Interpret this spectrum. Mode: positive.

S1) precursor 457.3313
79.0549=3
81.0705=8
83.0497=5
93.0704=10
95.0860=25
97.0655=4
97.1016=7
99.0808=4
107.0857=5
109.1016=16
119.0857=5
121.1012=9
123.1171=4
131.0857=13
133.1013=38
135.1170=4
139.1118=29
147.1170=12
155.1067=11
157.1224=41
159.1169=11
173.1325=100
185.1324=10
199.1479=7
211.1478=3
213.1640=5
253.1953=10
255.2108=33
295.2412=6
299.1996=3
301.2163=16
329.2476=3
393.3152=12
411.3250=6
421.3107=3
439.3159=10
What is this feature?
The ion is C29H45O4+. It comes off at 7.5 min.
Annotated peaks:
  393.3152: C28H41O+
  301.2163: C20H29O2+
  255.2108: C19H27+
  253.1953: C19H25+
  213.1640: C16H21+
  199.1479: C15H19+
  185.1324: C14H17+
  173.1325: C13H17+
  159.1169: C12H15+
  157.1224: C9H17O2+
  155.1067: C9H15O2+
  147.1170: C11H15+
  139.1118: C9H15O+
  135.1170: C10H15+
  133.1013: C10H13+
  131.0857: C10H11+
  121.1012: C9H13+
  119.0857: C9H11+
  109.1016: C8H13+
  107.0857: C8H11+
  99.0808: C6H11O+
  97.1016: C7H13+
  95.0860: C7H11+
  93.0704: C7H9+
  83.0497: C5H7O+
  81.0705: C6H9+

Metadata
Organism: Mus musculus
MS platform: Q Exactive
Study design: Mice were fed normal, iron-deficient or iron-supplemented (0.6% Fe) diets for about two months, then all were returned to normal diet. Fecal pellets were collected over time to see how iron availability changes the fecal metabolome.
Sample: extract: methanol-water (4:1); material: feces; method: C18 reverse phase, ESI positive, Q Exactive, microflow
Title: 09182020 Mouse diet study microflow
Accession: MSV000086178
